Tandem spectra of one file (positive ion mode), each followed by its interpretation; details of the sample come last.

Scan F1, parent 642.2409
- top (over 50%): 137.060 [C8H9O2+], 175.076 [C11H11O2+]
- high (15 to 50%): 187.076 [C12H11O2+], 189.091 [C12H13O2+], 217.087 [C13H13O3+], 291.102 [C19H15O3+], 311.126, 323.128 [C20H19O4+], 341.139 [C20H21O5+]
- mid (4 to 15%): 143.050 [C10H7O+], 205.087 [C12H13O3+], 235.097 [C13H15O4+], 263.107 [C18H15O2+], 271.097 [C16H15O4+], 279.103 [C18H15O3+]
- low (up to 4%): 153.054, 160.053, 177.091, 270.090, 296.105, 389.940, 636.410
Interpretation: Ion C29H40NO15+, likely [M+NH4]+ of C29H36O15; structure open. Likely class: Lignan glycosides. RT 2.1 min.

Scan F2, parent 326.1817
- top (over 50%): 85.029 [C4H5O2+], 145.050 [C6H9O4+ loss of C7H19NO4]
- high (15 to 50%): 83.086 [C6H11+], 97.029 [C5H5O2+], 101.096 [C6H13O+], 127.039 [C6H7O3+ loss of C7H21NO5]
- mid (4 to 15%): 91.039 [C3H7O3+], 109.029 [C6H5O2+], 129.128 [C8H17O+ loss of C5H11NO7], 163.061 [C6H11O5+ loss of C7H17NO3], 164.042
- low (up to 4%): 99.044, 111.117, 127.917, 129.092, 147.102, 290.900
Interpretation: Ion C13H28NO8+, likely [M+NH4]+ of C13H24O8; structure open. Likely class: Fatty Acyls. RT 2.1 min.

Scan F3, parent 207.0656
- top (over 50%): 119.049 [C8H7O+ loss of C3H4O3], 147.044 [C9H7O2+ loss of C2H4O2], 175.039 [C10H7O3+ loss of CH4O]
- high (15 to 50%): 91.054 [C7H7+ loss of C4H4O4], 207.066 [precursor]
- mid (4 to 15%): 179.071 [C10H11O3+ loss of CO]
- low (up to 4%): 85.029, 105.070, 119.086, 123.117, 147.117, 161.096, 189.128
Interpretation: Composition C11H11O4+; not identified further. Likely class: Cinnamic acids and derivatives. RT 2.2 min.

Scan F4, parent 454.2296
- top (over 50%): 292.176 [C13H26NO6+ loss of C6H10O5]
- high (15 to 50%): 120.066 [C4H10NO3+], 274.165 [C13H24NO5+ loss of C6H12O6]
- mid (4 to 15%): 153.128 [C10H17O+], 184.133 [C10H18NO2+]
- low (up to 4%): 97.101, 152.107, 256.155
Interpretation: Composition C19H36NO11+; not identified further. Likely class: Fatty Acyls. RT 2.2 min.

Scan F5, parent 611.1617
- top (over 50%): 299.055 [C16H11O6+], 329.066 [C17H13O7+], 353.066 [C19H13O7+]
- high (15 to 50%): 383.077 [C20H15O8+], 395.077, 413.087 [C21H17O9+ loss of C6H14O7], 431.098 [C21H19O10+ loss of C6H12O6], 449.108 [C21H21O11+ loss of C6H10O5]
- mid (4 to 15%): 85.029 [C4H5O2+], 287.055 [C15H11O6+], 311.056 [C17H11O6+], 325.071 [C18H13O6+], 339.087 [C19H15O6+], 365.066, 377.066
- low (up to 4%): 97.029, 349.072, 367.082
Interpretation: Composition C27H31O16+; not identified further. Likely class: Flavonoids. RT 2.2 min.

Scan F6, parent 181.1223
- top (over 50%): 125.060 [C7H9O2+ loss of C4H8], 163.112 [C11H15O+ loss of H2O]
- high (15 to 50%): 83.049 [C5H7O+ loss of C6H10O], 97.065 [C6H9O+ loss of C5H8O], 163.039, 181.123 [precursor]
- mid (4 to 15%): 95.049 [C6H7O+ loss of C5H10O], 107.085 [C8H11+ loss of C3H6O2], 121.101 [C9H13+ loss of C2H4O2], 135.117 [C10H15+ loss of CH2O2], 145.102 [C11H13+ loss of 2 H2O]
- low (up to 4%): 79.055, 123.080, 145.029
Interpretation: Ion C11H17O2+, likely [M+H]+ of C11H16O2; structure open. RT 2.2 min.
Ranked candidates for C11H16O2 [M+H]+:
0.06 3-methyl-1-(7-oxabicyclo[2.2.1]heptan-2-yl)but-2-en-1-one, CC(C)=CC(=O)C1CC2CCC1O2
0.06 2,2-dimethyl-5,6,7,8-tetrahydro-3H-chromen-4-one, CC1(C)CC(=O)C2=C(CCCC2)O1
0.03 CC(C)=CC(=O)CC1CCCC1=O (in silico)
0.85 none of these

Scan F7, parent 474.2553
- top (over 50%): 163.133 [C8H19O3+]
- high (15 to 50%): 89.060 [C4H9O2+], 97.029 [C5H5O2+], 107.070 [C4H11O3+], 115.039 [C5H7O3+], 133.050 [C5H9O4+]
- mid (4 to 15%): 85.029 [C4H5O2+], 87.044 [C4H7O2+], 101.096 [C6H13O+], 163.039 [C9H7O3+]
- low (up to 4%): 177.055
Interpretation: Ion C19H40NO12+, likely [M+NH4]+ of C19H36O12; structure open. Likely class: Organooxygen compounds. RT 2.2 min.

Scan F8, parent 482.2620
- top (over 50%): 93.070 [C7H9+], 97.029 [C5H5O2+], 107.086 [C8H11+], 115.039 [C5H7O3+], 133.050 [C5H9O4+], 135.117 [C10H15+]
- high (15 to 50%): 85.029 [C4H5O2+], 87.044 [C4H7O2+], 145.050 [C6H9O4+], 153.128 [C10H17O+]
- mid (4 to 15%): 81.070 [C6H9+], 91.054 [C7H7+], 95.086 [C7H11+], 105.070 [C8H9+], 121.101 [C9H13+], 127.039 [C6H7O3+], 137.060 [C8H9O2+], 259.083
- low (up to 4%): 109.101, 131.086, 133.101, 177.128
Interpretation: Ion C21H40NO11+, likely [M+NH4]+ of C21H36O11; structure open. Likely class: Prenol lipids. RT 2.2 min.

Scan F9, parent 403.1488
- top (over 50%): 206.043 [C8H9NNaO4+ loss of C10H15NO3]
- high (15 to 50%): 205.071 [C8H13O6+ loss of C10H11N2NaO], 221.066 [C8H13O7+ loss of C10H11N2Na], 341.112 [C16H18N2NaO5+ loss of C2H6O2], 403.148 [precursor]
- mid (4 to 15%): 188.069 [C9H11NNaO2+]
- low (up to 4%): 136.076, 190.048, 222.037, 371.122
Interpretation: Composition C18H24N2NaO7+; not identified further. Another ion of the same compound would help confirm this. RT 2.2 min.

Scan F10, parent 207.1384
- top (over 50%): 123.044 [C7H7O2+ loss of C6H12], 133.101 [C10H13+ loss of C3H6O2], 207.138 [precursor]
- high (15 to 50%): 95.049 [C6H7O+ loss of C7H12O], 105.070 [C8H9+ loss of C5H10O2], 119.049 [C8H7O+ loss of C5H12O], 119.086 [C9H11+ loss of C4H8O2], 121.101 [C9H13+ loss of C4H6O2], 147.044, 161.133 [C12H17+ loss of CH2O2], 163.112 [C11H15O+ loss of C2H4O], 171.117 [C13H15+ loss of 2 H2O], 175.039, 189.128 [C13H17O+ loss of H2O]
- mid (4 to 15%): 107.086 [C8H11+ loss of C5H8O2], 109.065 [C7H9O+ loss of C6H10O], 109.101 [C8H13+ loss of C5H6O2], 111.081 [C7H11O+ loss of C6H8O], 137.060 [C8H9O2+ loss of C5H10], 137.096 [C9H13O+ loss of C4H6O], 147.117 [C11H15+ loss of C2H4O2], 156.094 [C12H12+•]
Interpretation: Composition C13H19O2+; not identified further. RT 2.3 min.

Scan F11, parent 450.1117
- top (over 50%): 300.059 [C15H8F2N3O2+ loss of C6H6N4O], 330.069 [C16H10F2N3O3+ loss of C5H4N4], 354.070 [C18H10F2N3O3+ loss of C3H4N4]
- high (15 to 50%): 299.055, 326.074, 329.066, 340.090 [C18H12F2N3O2+ loss of C3H2N4O], 366.070 [C19H10F2N3O3+ loss of C2H4N4], 378.070, 384.080, 396.080, 414.091 [C21H10F2N7O+ loss of 2 H2O]
- mid (4 to 15%): 288.059 [C14H8F2N3O2+ loss of C7H6N4O], 312.059 [C16H8F2N3O2+ loss of C5H6N4O], 325.070, 353.066, 368.084 [C19H12F2N3O3+ loss of C2H2N4], 432.102 [C21H12F2N7O2+ loss of H2O]
- low (up to 4%): 287.054, 298.079, 350.075, 450.111 [precursor]
Interpretation: Formula C21H13F2N7O3 ([M+H]+), rings plus double bonds: 18. No structure assigned. RT 2.3 min.

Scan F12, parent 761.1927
- top (over 50%): 151.039 [C8H7O3+], 329.066 [C17H13O7+]
- high (15 to 50%): 299.055 [C16H11O6+], 353.066 [C19H13O7+]
- mid (4 to 15%): 169.050 [C8H9O4+], 295.081 [C14H15O7+], 325.071 [C18H13O6+], 365.066 [C20H13O7+], 383.079, 395.077 [C21H15O8+], 413.087 [C21H17O9+], 431.097 [C21H19O10+], 449.109 [C21H21O11+]
- low (up to 4%): 81.033, 287.053, 311.055, 339.086, 377.069, 597.016
Interpretation: Ion C35H37O19+, likely [M+H]+ of C35H36O19; structure open. Likely class: Flavonoids. RT 2.3 min.
Ranked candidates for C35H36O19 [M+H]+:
0.16 COc1cc(C(=O)OCC2OC(OC3C(c4c(O)cc5oc(-c6ccc(O)c(O)c6)cc(=O)c5c4O)OC(CO)C(O)C3O)C(O)C(O)C2O)ccc1O (in silico)
0.06 COc1cc(C(=O)OCC2OC(Oc3cc4oc(-c5ccc(O)c(O)c5)cc(=O)c4c(O)c3C3OC(CO)C(O)C(O)C3O)C(O)C(O)C2O)ccc1O (in silico)
0.78 none of these

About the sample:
Organism or sample type: Cucumis melo (melon)
MS platform: Q Exactive
Study design: Melon leaves were inoculated with Pseudomonas chlororaphis, Bacbacillus subtilis, a triple mutant, or combinations, to see how bacterization changes the leaf metabolome. Untreated leaves serve as controls, sampled 5 days after treatment.
Material: leaves
Time: 5 days
Treatment: co-inoculation Pseudomonas chlororaphis 1606 + Bacillus subtilis 3610
Dataset: bacterized leaves
